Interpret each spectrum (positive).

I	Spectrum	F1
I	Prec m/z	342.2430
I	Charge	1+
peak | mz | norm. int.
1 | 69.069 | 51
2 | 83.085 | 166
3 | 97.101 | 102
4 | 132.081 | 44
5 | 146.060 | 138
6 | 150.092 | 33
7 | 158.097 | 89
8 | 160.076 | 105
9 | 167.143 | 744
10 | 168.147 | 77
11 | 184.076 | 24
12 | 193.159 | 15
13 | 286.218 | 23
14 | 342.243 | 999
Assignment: C22H32NO2+; most likely C22H31NO2 as [M+H]+. No structure assigned. Retention 949 s.
Peak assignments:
- 69.069 C5H9+
- 83.085 C6H11+
- 97.101 C7H13+
- 132.081 C9H10N+
- 146.060 C9H8NO+
- 150.092 C9H12NO+
- 158.097 C11H12N+
- 160.076 C10H10NO+
- 167.143 C11H19O+
- 342.243 precursor

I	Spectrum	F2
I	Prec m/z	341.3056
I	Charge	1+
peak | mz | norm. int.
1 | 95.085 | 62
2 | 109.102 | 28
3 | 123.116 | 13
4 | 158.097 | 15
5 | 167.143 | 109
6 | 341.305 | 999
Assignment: The ion is C21H41O3+. Retention 976 s.
Peak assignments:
- 95.085 C7H11+
- 109.102 C8H13+
- 123.116 C9H15+
- 167.143 C11H19O+
- 341.305 precursor

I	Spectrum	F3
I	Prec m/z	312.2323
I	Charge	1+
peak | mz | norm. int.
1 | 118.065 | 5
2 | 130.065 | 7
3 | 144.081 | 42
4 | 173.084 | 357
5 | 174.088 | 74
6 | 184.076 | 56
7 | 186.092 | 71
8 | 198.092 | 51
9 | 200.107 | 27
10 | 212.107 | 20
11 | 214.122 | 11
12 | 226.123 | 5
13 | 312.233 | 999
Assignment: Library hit: CCCCCCCCC=CCc1[nH]c2ccccc2c(=O)c1C; C21H29NO; [M+H]+. Chain, branch and double-bond positions are not determined. Retention 754 s.
Peak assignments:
- 130.065 C9H8N+
- 144.081 C10H10N+
- 173.084 C11H11NO+•
- 184.076 C12H10NO+
- 186.092 C12H12NO+
- 198.092 C13H12NO+
- 200.107 C13H14NO+
- 212.107 C14H14NO+
- 214.122 C14H16NO+
- 312.233 precursor

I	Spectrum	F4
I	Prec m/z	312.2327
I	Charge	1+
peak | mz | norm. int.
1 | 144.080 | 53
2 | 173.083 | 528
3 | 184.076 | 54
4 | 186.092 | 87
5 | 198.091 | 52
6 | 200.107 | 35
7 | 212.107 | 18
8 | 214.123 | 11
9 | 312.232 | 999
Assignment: Level 2: C21H29NO | [M+H]+ | CCCCCCCCC=CCc1[nH]c2ccccc2c(=O)c1C Chain isomers are possible. Retention 784 s.
Peak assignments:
- 144.080 C10H10N+
- 173.083 C11H11NO+•
- 184.076 C12H10NO+
- 186.092 C12H12NO+
- 198.091 C13H12NO+
- 200.107 C13H14NO+
- 212.107 C14H14NO+
- 214.123 C14H16NO+
- 312.232 precursor

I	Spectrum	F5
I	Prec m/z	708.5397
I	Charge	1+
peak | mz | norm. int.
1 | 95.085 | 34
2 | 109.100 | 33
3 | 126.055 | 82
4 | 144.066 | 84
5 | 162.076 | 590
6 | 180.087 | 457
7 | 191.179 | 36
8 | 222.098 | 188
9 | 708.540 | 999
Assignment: C41H73NO8, [M+H]+: Bacteriohopanetetrol carbapseudopentose ether or an isomer (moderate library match). C1CC2C(C(C)CCC(O)C(O)C(O)COC3C(N)C(O)C(O)C3(O)CO)CCC2(C)C2CCC3C4(C)CCCC(C)(C)C4CCC3(C)C12C. Belongs to Prenol lipids. Retention 859 s.
Peak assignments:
- 95.085 C7H11+
- 109.100 C8H13+
- 126.055 C6H8NO2+
- 144.066 C6H10NO3+
- 162.076 C6H12NO4+
- 180.087 C6H14NO5+
- 191.179 C14H23+
- 222.098 C8H16NO6+
- 708.540 precursor

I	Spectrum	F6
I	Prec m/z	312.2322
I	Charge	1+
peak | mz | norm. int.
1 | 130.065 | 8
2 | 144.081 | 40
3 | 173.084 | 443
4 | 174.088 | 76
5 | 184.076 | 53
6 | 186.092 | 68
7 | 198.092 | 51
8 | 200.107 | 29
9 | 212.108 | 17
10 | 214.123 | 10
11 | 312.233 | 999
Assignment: [M+H]+ of C21H29NO; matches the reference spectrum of CCCCCCCCC=CCc1[nH]c2ccccc2c(=O)c1C. Branching and double-bond position are not determined by this spectrum. Retention 770 s.
Peak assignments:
- 130.065 C9H8N+
- 144.081 C10H10N+
- 173.084 C11H11NO+•
- 184.076 C12H10NO+
- 186.092 C12H12NO+
- 198.092 C13H12NO+
- 200.107 C13H14NO+
- 212.108 C14H14NO+
- 214.123 C14H16NO+
- 312.233 precursor

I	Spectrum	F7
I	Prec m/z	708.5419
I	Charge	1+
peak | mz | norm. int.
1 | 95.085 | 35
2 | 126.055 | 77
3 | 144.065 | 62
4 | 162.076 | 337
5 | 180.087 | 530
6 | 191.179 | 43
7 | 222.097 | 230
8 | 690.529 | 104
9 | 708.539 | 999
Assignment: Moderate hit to Bacteriohopanetetrol carbapseudopentose ether, CC(CCC(O)C(O)C(O)COC1C(N)C(O)C(O)C1(O)CO)C1CCC2(C)C1CCC1(C)C2CCC2C3(C)CCCC(C)(C)C3CCC21C; C41H73NO8 as [M+H]+. The formula is firmer than the structure. Belongs to Lipids and lipid-like molecules > Prenol lipids. Retention 857 s.
Peak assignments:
- 95.085 C7H11+
- 126.055 C6H8NO2+
- 144.065 C6H10NO3+
- 162.076 C6H12NO4+
- 180.087 C6H14NO5+
- 191.179 C14H23+
- 222.097 C8H16NO6+
- 690.529 C41H72NO7+
- 708.539 precursor

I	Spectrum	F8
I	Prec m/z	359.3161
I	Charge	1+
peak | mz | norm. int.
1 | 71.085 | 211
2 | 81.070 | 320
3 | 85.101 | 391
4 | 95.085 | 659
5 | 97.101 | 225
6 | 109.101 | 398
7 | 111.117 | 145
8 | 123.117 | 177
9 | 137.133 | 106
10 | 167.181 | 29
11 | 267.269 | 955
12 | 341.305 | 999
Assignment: [M+H]+ of C21H42O4. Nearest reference: MG 18:0; the fit is partial. The spectrum gives chain length, not branching or attachment site. Belongs to monoacylglycerol. Retention 974 s.
Peak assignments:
- 71.085 C5H11+
- 81.070 C6H9+
- 85.101 C6H13+
- 95.085 C7H11+
- 97.101 C7H13+
- 109.101 C8H13+
- 111.117 C8H15+
- 123.117 C9H15+
- 137.133 C10H17+
- 267.269 C18H35O+
- 341.305 C21H41O3+

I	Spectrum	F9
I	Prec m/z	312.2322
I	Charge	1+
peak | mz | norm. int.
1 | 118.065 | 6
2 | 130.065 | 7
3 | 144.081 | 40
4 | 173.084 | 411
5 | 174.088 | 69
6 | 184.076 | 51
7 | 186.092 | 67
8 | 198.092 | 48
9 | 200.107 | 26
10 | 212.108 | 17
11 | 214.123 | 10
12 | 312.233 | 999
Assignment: C21H29NO, [M+H]+, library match (level 2). SMILES CCCCCCCCC=CCc1[nH]c2ccccc2c(=O)c1C Chain, branch and double-bond positions are not determined. Retention 768 s.
Peak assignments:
- 130.065 C9H8N+
- 144.081 C10H10N+
- 173.084 C11H11NO+•
- 184.076 C12H10NO+
- 186.092 C12H12NO+
- 198.092 C13H12NO+
- 200.107 C13H14NO+
- 212.108 C14H14NO+
- 214.123 C14H16NO+
- 312.233 precursor

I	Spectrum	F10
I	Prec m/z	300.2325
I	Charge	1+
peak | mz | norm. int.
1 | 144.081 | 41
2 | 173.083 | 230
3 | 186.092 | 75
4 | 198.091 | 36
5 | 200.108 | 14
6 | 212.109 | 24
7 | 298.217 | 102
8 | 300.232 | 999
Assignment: C20H30NO+; most likely C20H29NO as [M+H]+. No structure assigned. Likely class: Quinolines and derivatives. Retention 748 s.
Peak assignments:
- 144.081 C10H10N+
- 173.083 C11H11NO+•
- 186.092 C12H12NO+
- 300.232 precursor
Possible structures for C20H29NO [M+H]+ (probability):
- 2-decyl-3-methyl-1H-quinolin-4-one, CCCCCCCCCCc1[nH]c2ccccc2c(=O)c1C (in silico) (0.19)
- 2-Undecyl-4(1H)-quinolinone, CCCCCCCCCCCc1cc(=O)c2ccccc2[nH]1 (0.04)
- CCCCCCCCCCc1cc(OC)c2ccccc2n1 (0.04)
- 2-(6,7-dimethyloctyl)-3-methyl-1H-quinolin-4-one, Cc1c(CCCCCC(C)C(C)C)[nH]c2ccccc2c1=O (0.04)
- 1-methyl-2-n-decylquinolin-4(1h)-one, CCCCCCCCCCc1cc(=O)c2ccccc2n1C (0.03)
- not listed (0.66)

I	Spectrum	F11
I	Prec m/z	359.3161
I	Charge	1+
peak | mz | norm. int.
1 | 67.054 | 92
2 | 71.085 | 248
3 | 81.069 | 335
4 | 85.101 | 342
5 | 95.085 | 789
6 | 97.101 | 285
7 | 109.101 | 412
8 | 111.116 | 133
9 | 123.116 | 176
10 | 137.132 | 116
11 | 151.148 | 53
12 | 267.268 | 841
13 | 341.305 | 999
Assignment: Tentative: MG 18:0 (C21H42O4, [M+H]+). Branching and the place of the chain on the backbone are not determined. Belongs to monoacylglycerol. Retention 976 s.
Peak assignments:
- 67.054 C5H7+
- 71.085 C5H11+
- 81.069 C6H9+
- 85.101 C6H13+
- 95.085 C7H11+
- 97.101 C7H13+
- 109.101 C8H13+
- 111.116 C8H15+
- 123.116 C9H15+
- 137.132 C10H17+
- 151.148 C11H19+
- 267.268 C18H35O+
- 341.305 C21H41O3+

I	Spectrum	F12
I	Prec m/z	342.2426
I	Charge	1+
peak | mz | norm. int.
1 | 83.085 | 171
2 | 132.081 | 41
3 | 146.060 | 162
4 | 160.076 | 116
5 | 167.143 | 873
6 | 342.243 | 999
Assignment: C22H32NO2+; most likely C22H31NO2 as [M+H]+. No structure assigned. Retention 944 s.
Peak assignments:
- 83.085 C6H11+
- 132.081 C9H10N+
- 146.060 C9H8NO+
- 160.076 C10H10NO+
- 167.143 C11H19O+
- 342.243 precursor

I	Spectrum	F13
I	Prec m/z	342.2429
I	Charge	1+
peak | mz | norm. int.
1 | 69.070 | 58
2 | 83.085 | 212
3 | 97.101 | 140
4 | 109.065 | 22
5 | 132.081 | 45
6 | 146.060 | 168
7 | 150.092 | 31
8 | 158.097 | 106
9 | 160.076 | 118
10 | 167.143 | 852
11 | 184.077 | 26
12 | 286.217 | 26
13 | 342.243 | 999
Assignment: C22H32NO2+; most likely C22H31NO2 as [M+H]+. No structure assigned. Retention 958 s.
Peak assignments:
- 69.070 C5H9+
- 83.085 C6H11+
- 97.101 C7H13+
- 132.081 C9H10N+
- 146.060 C9H8NO+
- 158.097 C11H12N+
- 160.076 C10H10NO+
- 167.143 C11H19O+
- 342.243 precursor

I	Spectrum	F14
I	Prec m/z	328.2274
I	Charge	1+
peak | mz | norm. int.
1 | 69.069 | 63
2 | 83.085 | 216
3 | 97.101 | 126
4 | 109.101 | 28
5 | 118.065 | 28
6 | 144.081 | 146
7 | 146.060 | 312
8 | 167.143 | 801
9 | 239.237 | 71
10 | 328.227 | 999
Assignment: Level 4: C21H29NO2 | [M+H]+. Retention 894 s.
Peak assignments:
- 69.069 C5H9+
- 83.085 C6H11+
- 97.101 C7H13+
- 144.081 C10H10N+
- 146.060 C9H8NO+
- 167.143 C11H19O+
- 328.227 precursor

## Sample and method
Species: Burkholderia thailandensis
Acquired on: impact II
Preparation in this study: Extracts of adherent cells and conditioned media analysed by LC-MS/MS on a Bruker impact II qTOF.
Sample: strain: E264; material: bacterial culture extract
Dataset: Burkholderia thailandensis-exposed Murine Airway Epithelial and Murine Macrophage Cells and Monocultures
